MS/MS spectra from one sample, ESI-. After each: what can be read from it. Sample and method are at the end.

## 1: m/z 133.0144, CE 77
strong (>30%): 71.0138 [C3H3O2- loss of CH2O3] 115.0040 [C4H3O4- loss of H2O]
medium (5-30%): 41.0033 [C2HO- loss of C2H4O4] 97.9317 121.9863 133.0147 [C4H5O5- (precursor)]
Call: Composition C4H5O5-; not identified further. It comes off at 11.5 min.

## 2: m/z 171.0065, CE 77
strong (>30%): 78.9592 [O3P- loss of C3H8O3]
medium (5-30%): 63.0142 69.9751 167.9984
Call: Ion C3H8O6P-, likely [M-H]- of C3H9O6P; structure open. It comes off at 12.0 min.
Candidates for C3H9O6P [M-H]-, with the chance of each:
- Glycerol 3-phosphate, O=P(O)(O)OCC(O)CO: 0.36
- Glycerol 2-phosphate, O=P(O)(O)OC(CO)CO: 0.07
- something else: 0.57

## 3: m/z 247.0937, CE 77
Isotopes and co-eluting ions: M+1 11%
strong (>30%): 102.0561 [C4H8NO2-] 118.0508 [C4H8NO3-] 128.0352 [C5H6NO3-] 159.0789
Call: Composition C9H15N2O6-; not identified further. It comes off at 12.3 min.

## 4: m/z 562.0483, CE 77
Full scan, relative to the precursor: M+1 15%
strong (>30%): 78.9590 [O3P-] 323.0284 [C9H12N2O9P-]
medium (5-30%): 79.9538 96.9700 [H2O4P-] 160.1293 227.1891 296.1961
Call: Ion C15H22N3O16P2-, likely [M-H]- of C15H23N3O16P2; structure open. Class: Pyrimidine nucleotides. It comes off at 12.4 min.
Candidates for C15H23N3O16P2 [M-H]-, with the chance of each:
- UDP-4-deoxy-4-formamido-arabinopyranose, O=CNC1COC(OP(=O)(O)OP(=O)(O)OCC2OC(n3ccc(=O)[nH]c3=O)C(O)C2O)C(O)C1O: 0.14
- something else: 0.86

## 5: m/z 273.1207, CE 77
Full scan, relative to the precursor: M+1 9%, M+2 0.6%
strong (>30%): 98.0247 [C4H4NO2-] 116.9288 131.0827 [C5H11N2O2-] 173.1052 [C6H13N4O2-]
medium (5-30%): 99.9261 112.0882 [C5H10N3-] 151.0881 [C8H11N2O-] 156.0775 [C6H10N3O2-] 169.0984 [C8H13N2O2-] 211.1209 [C9H15N4O2- loss of CH2O3] 254.8747 255.1118
Call: Ion C10H17N4O5-, likely [M-H]- of C10H18N4O5; structure open. It comes off at 12.4 min.
Candidates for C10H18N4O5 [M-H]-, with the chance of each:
- 5-carbamimidamido-2-(3-carboxypropanoylamino)pentanoic acid, NC(N)=NCCCC(NC(=O)CCC(=O)O)C(=O)O: 0.37
- something else: 0.63

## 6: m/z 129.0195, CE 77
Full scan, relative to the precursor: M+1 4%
strong (>30%): 85.0296 [C4H5O2- loss of CO2] 101.0244 [C4H5O3- loss of CO] 129.0194 [C5H5O4- (precursor)]
medium (5-30%): 57.0346 [C3H5O- loss of C2O3]
weak (<5%): 62.9117
Call: Ion C5H5O4-, likely [M-H]- of C5H6O4; structure open. It comes off at 12.4 min.
Candidates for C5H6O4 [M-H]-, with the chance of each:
- Citraconic acid, CC(=CC(=O)O)C(=O)O: 0.42
- 2-methyl-3,4-dioxobutanoic acid, CC(C(=O)O)C(=O)C=O: 0.07
- O=C1CCC(C(=O)O)O1: 0.04
- 2,5-dioxopentanoic acid, O=CCCC(=O)C(=O)O: 0.04
- something else: 0.43

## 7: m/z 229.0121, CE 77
strong (>30%): 78.9592 [O3P-] 96.9699 [H2O4P-]
medium (5-30%): 108.1368 166.9136
Call: Ion C5H10O8P-, likely [M-H]- of C5H11O8P; structure open. It comes off at 12.5 min.
Candidates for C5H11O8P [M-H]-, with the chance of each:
- Ribulose 5-phosphate, O=C(CO)C(O)C(O)COP(=O)(O)O: 0.36
- Ribose 5-phosphate, O=P(O)(O)OCC1OC(O)C(O)C1O: 0.18
- Ribose-5-phosphate, O=CC(O)C(O)C(O)COP(=O)(O)O: 0.10
- something else: 0.36

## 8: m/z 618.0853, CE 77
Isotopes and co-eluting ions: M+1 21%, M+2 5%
strong (>30%): 78.9592 [O3P-] 271.0227 [C7H12O9P-]
medium (5-30%): 96.9699 [H2O4P-] 120.9700 [C2H2O4P-] 158.9256 346.0559 [C10H13N5O7P-]
weak (<5%): 67.0098 92.1225 134.0475 185.9046 192.2124 272.9551 408.0108
Call: Composition C17H26N5O16P2-; not identified further. It comes off at 12.7 min.

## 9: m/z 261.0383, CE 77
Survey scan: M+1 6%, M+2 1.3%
strong (>30%): 78.9592 [O3P-] 96.9698 [H2O4P-]
medium (5-30%): 261.0387 [C6H14O9P- (precursor)]
Call: Ion C6H14O9P-, likely [M-H]- of C6H15O9P; structure open. It comes off at 12.9 min.
Candidates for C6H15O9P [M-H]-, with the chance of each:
- Sorbitol-6-phosphate, O=P(O)(O)OCC(O)C(O)C(O)C(O)CO: 0.22
- something else: 0.78

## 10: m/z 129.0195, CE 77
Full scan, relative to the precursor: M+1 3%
strong (>30%): 85.0297 [C4H5O2- loss of CO2]
medium (5-30%): 45.0545 45.9296 129.0207 [C5H5O4- (precursor)]
weak (<5%): 52.8998
Call: Ion C5H5O4-, likely [M-H]- of C5H6O4; structure open. It comes off at 13.1 min.
Candidates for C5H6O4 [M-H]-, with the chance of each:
- Itaconic acid, C=C(CC(=O)O)C(=O)O: 0.30
- Citraconic acid, CC(=CC(=O)O)C(=O)O: 0.09
- something else: 0.61

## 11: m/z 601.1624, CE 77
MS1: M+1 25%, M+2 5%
strong (>30%): 125.0246 [C6H5O3-] 187.0253 [C7H7O6-]
medium (5-30%): 99.0456 [C5H7O2-] 318.3064 401.4858 439.9969 525.6661
Call: Tentative composition C22H33O19-. It comes off at 13.1 min.

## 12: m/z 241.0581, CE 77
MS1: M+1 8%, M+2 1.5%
strong (>30%): 125.0470 [C4H5N4O-] 132.0303 [C4H6NO4-]
medium (5-30%): 65.9986 [C3NO-] 82.0416 [C3H4N3-] 88.0404 [C3H6NO2-] 115.0037 [C4H3O4-] 164.1501
Call: Ion C8H9N4O5-, likely [M-H]- of C8H10N4O5; structure open. Class: Carboxylic acids and derivatives. It comes off at 13.5 min.
Candidates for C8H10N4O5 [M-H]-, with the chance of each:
- 2-[[2-(1,2,4-triazol-1-yl)acetyl]amino]butanedioic acid, O=C(O)CC(NC(=O)Cn1cncn1)C(=O)O: 0.38
- 2-[[2-(triazol-1-yl)acetyl]amino]butanedioic acid, O=C(O)CC(NC(=O)Cn1ccnn1)C(=O)O: 0.04
- something else: 0.58

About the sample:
Organism or sample type: Escherichia coli
Instrument: Thermo Orbitrap Exploris 240
This injection: material: bacterial cell pellet; dose: 4x MIC; time: 0 h; strain: clinical isolate
Study: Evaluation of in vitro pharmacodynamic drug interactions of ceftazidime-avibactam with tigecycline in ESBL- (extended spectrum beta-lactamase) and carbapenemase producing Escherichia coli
